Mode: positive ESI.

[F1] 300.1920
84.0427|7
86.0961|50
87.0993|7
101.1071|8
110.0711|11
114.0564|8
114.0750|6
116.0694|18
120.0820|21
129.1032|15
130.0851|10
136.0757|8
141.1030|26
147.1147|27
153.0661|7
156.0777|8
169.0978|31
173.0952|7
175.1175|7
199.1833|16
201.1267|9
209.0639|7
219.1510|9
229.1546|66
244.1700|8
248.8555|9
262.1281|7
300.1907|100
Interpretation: Ion C14H26N3O4+, likely [M+H]+ of C14H25N3O4; structure open. Eluted at 2.1 min.
Ranked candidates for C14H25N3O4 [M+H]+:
- Ala-Pro-Ile, CCC(C)C(NC(=O)C1CCCN1C(=O)C(C)N)C(=O)O (0.14)
- Ala-Pro-Leu, CC(C)CC(NC(=O)C1CCCN1C(=O)C(C)N)C(=O)O (0.07)
- none of these (0.79)

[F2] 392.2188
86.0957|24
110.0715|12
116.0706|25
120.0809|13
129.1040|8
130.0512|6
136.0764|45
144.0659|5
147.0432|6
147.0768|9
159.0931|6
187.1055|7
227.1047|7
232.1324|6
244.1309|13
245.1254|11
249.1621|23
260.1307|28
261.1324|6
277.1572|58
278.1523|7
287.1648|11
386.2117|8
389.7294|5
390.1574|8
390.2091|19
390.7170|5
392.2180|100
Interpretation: Ion C20H30N3O5+, likely [M+H]+ of C20H29N3O5; structure open. Eluted at 2.3 min.

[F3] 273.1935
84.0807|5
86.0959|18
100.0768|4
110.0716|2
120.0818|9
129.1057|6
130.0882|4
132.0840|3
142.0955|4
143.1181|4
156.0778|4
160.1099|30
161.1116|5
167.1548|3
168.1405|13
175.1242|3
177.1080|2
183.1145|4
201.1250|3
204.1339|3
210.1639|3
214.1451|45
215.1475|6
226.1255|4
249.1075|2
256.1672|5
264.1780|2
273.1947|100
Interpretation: Ion C12H25N4O3+, likely [M+H]+ of C12H24N4O3; structure open. Likely class: Carboxylic acids and derivatives. Eluted at 2.3 min.
Ranked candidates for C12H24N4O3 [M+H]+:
- CCC(C)C(NC(=O)CCCCNC(=N)N)C(=O)O (in silico) (0.13)
- CC(C)CC(NC(=O)CCCCNC(=N)N)C(=O)O (in silico) (0.08)
- none of these (0.79)

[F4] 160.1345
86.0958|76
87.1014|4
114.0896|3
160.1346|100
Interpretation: The ion is C8H18NO2+. Eluted at 2.4 min.

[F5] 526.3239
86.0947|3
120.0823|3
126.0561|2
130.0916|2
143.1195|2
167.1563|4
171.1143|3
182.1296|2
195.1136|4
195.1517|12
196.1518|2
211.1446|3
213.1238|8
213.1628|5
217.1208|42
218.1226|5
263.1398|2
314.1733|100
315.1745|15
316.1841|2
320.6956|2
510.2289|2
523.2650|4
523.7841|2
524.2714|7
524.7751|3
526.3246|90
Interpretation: Ion C25H44N5O7+, likely [M+H]+ of C25H43N5O7; structure open. Eluted at 2.5 min.
Ranked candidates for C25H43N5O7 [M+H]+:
- CCC(C)C(NC(=O)C(N)C(C)C)C(=O)N1CCCC1C(=O)N1CCCC1C(=O)NC(C(=O)O)C(C)O (in silico) (0.10)
- CC(C)CC(NC(=O)C(N)C(C)C)C(=O)N1CCCC1C(=O)N1CCCC1C(=O)NC(C(=O)O)C(C)O (in silico) (0.07)
- none of these (0.83)

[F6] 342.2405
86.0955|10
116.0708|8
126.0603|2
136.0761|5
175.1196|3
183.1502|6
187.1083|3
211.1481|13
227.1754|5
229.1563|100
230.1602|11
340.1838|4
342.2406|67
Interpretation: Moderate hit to diprotin A, CCC(C)C(N)C(=O)N1CCCC1C(=O)NC(C(=O)O)C(C)CC; C17H31N3O4 as [M+H]+. The formula is firmer than the structure. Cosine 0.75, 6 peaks. Eluted at 2.7 min.

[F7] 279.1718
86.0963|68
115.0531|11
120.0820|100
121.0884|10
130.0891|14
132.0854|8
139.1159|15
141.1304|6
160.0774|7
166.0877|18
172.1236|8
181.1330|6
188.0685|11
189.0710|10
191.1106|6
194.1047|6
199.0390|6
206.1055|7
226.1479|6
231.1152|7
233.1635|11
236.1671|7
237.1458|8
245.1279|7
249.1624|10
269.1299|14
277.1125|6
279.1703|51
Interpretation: Ion C15H23N2O3+, likely [M+H]+ of C15H22N2O3; structure open. Eluted at 2.8 min.
Ranked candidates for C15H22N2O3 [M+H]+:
- H-Leu-Phe-OH, CC(C)CC(N)C(=O)NC(Cc1ccccc1)C(=O)O (0.15)
- H-Ile-Phe, CCC(C)C(N)C(=O)NC(Cc1ccccc1)C(=O)O (0.11)
- none of these (0.74)

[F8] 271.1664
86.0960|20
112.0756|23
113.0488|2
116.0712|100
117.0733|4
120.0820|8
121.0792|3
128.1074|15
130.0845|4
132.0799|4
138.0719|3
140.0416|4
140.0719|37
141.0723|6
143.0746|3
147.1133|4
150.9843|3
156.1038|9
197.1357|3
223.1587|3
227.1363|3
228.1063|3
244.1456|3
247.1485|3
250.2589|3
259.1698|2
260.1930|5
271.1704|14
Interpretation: Ion C13H23N2O4+, likely [M+H]+ of C13H22N2O4; structure open. Likely class: Carboxylic acids and derivatives. Eluted at 2.8 min.
Ranked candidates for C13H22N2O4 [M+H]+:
- CC(=O)NC(CC(C)C)C(=O)N1CCCC1C(=O)O (0.06)
- CCC(C)C(NC(C)=O)C(=O)N1CCCC1C(=O)O (in silico) (0.06)
- CC(=O)NC(C(=O)N1CCCC1C(=O)O)C(C)(C)C (0.03)
- none of these (0.85)

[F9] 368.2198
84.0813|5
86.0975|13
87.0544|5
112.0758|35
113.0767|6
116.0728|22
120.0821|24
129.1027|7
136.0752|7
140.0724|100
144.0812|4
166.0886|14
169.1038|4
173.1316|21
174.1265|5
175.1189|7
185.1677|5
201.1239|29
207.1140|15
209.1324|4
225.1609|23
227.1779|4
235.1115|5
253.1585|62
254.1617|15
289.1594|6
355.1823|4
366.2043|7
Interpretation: Ion C18H30N3O5+, likely [M+H]+ of C18H29N3O5; structure open. Eluted at 3.1 min.
Ranked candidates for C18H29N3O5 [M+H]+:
- CCC(C)C(NC(=O)C1CCCN1C(C)=O)C(=O)N1CCCC1C(=O)O (in silico) (0.09)
- CC(=O)N1CCCC1C(=O)NC(CC(C)C)C(=O)N1CCCC1C(=O)O (in silico) (0.08)
- none of these (0.83)

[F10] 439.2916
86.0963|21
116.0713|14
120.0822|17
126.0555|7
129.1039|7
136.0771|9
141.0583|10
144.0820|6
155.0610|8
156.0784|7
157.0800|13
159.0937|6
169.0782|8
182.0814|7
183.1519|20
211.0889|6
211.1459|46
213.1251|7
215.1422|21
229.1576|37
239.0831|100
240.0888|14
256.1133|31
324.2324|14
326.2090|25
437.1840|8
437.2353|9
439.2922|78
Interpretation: Ion C22H39N4O5+, likely [M+H]+ of C22H38N4O5; structure open. Eluted at 3.1 min.

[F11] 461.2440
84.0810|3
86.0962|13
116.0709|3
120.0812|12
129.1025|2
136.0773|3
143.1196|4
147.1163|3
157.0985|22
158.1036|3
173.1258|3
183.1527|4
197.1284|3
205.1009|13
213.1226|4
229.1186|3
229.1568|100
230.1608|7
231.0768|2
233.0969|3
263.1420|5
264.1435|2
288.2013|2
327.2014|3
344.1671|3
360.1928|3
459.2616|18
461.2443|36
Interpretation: Ion C20H37N4O6S+, likely [M+H]+ of C20H36N4O6S; structure open. Eluted at 3.1 min.
Ranked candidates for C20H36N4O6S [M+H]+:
- CCC(C)C(NC(=O)C1CCCN1C(=O)C(CCSC)NC(=O)C(N)C(C)O)C(=O)O (in silico) (0.13)
- CSCCC(NC(=O)C(N)C(C)O)C(=O)N1CCCC1C(=O)NC(CC(C)C)C(=O)O (in silico) (0.06)
- none of these (0.81)

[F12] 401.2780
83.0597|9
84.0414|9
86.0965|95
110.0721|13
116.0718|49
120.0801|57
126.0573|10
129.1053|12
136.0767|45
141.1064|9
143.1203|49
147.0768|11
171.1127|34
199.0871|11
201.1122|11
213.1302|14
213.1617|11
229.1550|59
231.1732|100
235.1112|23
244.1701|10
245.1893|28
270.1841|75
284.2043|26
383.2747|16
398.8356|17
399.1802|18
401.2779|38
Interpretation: Ion C19H37N4O5+, likely [M+H]+ of C19H36N4O5; structure open. Eluted at 3.2 min.

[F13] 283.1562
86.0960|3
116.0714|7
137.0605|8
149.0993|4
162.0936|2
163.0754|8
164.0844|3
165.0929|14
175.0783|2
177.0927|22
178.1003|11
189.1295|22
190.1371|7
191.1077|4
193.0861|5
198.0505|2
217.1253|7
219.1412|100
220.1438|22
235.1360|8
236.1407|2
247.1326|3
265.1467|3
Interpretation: Ion C15H23O5+, likely [M+H]+ of C15H22O5; structure open. Eluted at 3.3 min.

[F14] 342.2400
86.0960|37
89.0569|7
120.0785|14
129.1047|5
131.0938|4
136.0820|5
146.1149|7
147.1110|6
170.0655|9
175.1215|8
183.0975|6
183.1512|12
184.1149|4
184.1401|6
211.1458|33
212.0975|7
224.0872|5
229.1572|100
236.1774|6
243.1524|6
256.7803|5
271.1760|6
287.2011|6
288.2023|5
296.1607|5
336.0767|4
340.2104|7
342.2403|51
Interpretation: Ion C17H32N3O4+, likely [M+H]+ of C17H31N3O4; structure open. Eluted at 3.4 min.
Ranked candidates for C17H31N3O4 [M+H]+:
- diprotin A, CCC(C)C(N)C(=O)N1CCCC1C(=O)NC(C(=O)O)C(C)CC (0.30)
- Leu-Pro-Ile, CCC(C)C(NC(=O)C1CCCN1C(=O)C(N)CC(C)C)C(=O)O (0.06)
- Ile-Pro-Leu, CCC(C)C(N)C(=O)N1CCCC1C(=O)NC(CC(C)C)C(=O)O (0.04)
- none of these (0.60)

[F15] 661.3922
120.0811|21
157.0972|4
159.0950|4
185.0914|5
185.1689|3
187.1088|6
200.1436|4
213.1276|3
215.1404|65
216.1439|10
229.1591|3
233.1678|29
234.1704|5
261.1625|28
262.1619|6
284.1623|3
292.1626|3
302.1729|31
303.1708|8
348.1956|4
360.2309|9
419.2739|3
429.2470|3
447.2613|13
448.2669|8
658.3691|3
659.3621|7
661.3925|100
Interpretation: Ion C33H53N6O8+, likely [M+H]+ of C33H52N6O8; structure open. Eluted at 3.5 min.
Ranked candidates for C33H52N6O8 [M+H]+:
- CC(C)CC(NC(=O)C(N)Cc1ccccc1)C(=O)NC(C(=O)NC(CO)C(=O)N1CCCC1C(=O)NC(C(=O)O)C(C)C)C(C)C (in silico) (0.09)
- CCC(C)C(NC(=O)C(N)Cc1ccccc1)C(=O)NC(C(=O)NC(CO)C(=O)N1CCCC1C(=O)NC(C(=O)O)C(C)C)C(C)C (in silico) (0.05)
- none of these (0.86)

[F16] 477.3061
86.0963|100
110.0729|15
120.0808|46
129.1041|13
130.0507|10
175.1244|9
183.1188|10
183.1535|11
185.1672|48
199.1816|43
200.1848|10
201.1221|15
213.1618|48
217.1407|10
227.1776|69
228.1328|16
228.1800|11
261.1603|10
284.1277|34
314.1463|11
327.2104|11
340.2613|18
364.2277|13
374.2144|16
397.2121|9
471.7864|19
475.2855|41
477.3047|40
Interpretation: Ion C23H42N4NaO5+, likely [M+Na]+ of C23H42N4O5; structure open. Another ion of the same compound would help confirm this. Eluted at 3.6 min.

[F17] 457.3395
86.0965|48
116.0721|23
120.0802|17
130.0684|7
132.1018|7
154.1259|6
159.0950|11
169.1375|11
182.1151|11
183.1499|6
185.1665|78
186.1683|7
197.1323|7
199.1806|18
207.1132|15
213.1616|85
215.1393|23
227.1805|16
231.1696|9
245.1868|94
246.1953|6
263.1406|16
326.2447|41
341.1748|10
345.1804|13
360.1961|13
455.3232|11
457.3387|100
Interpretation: Ion C23H45N4O5+, likely [M+H]+ of C23H44N4O5; structure open. Eluted at 3.7 min.

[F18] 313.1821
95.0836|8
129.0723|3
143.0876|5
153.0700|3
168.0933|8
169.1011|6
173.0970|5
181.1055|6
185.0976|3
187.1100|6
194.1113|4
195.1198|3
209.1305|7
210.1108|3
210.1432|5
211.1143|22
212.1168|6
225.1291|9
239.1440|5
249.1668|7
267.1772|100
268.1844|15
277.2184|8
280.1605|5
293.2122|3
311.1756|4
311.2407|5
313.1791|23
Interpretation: The ion is C20H25O3+. Eluted at 4.1 min.

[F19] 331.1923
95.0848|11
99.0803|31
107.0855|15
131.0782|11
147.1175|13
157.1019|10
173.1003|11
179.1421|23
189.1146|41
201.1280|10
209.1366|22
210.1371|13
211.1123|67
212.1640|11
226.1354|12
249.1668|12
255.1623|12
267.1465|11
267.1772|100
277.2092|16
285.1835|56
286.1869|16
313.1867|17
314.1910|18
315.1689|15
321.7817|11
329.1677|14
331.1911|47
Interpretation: The ion is C20H27O4+. Eluted at 4.1 min.

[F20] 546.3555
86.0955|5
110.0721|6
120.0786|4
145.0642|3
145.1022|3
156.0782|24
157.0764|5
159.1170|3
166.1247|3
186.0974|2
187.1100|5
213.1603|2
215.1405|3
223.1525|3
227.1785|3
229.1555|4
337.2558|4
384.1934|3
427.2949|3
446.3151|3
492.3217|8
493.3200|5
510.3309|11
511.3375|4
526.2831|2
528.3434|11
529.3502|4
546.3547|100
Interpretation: Level 3: C30H47N3O6 | [M+H]+ | His-CA or isomer | CC(CCC(=O)NC(Cc1c[nH]cn1)C(=O)O)C1CCC2C3C(O)CC4CC(O)CCC4(C)C3CC(O)C12C. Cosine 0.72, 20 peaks. Eluted at 4.5 min.

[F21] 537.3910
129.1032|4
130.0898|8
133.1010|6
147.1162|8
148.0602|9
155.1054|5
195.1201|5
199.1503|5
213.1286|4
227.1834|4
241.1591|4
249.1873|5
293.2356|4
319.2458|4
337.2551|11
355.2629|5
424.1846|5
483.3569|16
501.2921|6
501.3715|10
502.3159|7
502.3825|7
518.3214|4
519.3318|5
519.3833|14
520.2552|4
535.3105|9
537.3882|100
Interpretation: The ion is C30H53N2O6+. Eluted at 4.6 min.
Ranked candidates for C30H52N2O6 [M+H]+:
- Lys-CA, CC(CCC(=O)NC(CCCCN)C(=O)O)C1CCC2C3C(O)CC4CC(O)CCC4(C)C3CC(O)C12C (0.21)
- CC(CCC(=O)C(N)(CCCCN)C(=O)O)C1CCC2C3C(O)CC4CC(O)CCC4(C)C3CC(O)C12C (0.06)
- none of these (0.73)

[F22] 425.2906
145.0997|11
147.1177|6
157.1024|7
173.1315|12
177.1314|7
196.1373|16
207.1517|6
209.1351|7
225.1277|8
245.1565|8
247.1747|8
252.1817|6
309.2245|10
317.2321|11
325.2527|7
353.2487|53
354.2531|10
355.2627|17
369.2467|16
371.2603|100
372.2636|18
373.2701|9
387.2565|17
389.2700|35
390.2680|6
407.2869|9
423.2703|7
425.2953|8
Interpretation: Ion C24H41O6+, likely [M+H]+ of C24H40O6; structure open. Eluted at 4.8 min.

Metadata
Organism or sample type: Mus musculus
Acquired on: maXis
Preparation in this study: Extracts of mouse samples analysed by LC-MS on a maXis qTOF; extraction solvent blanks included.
Genotype: Rag1 knockout
Model: MUP-uPA
Study: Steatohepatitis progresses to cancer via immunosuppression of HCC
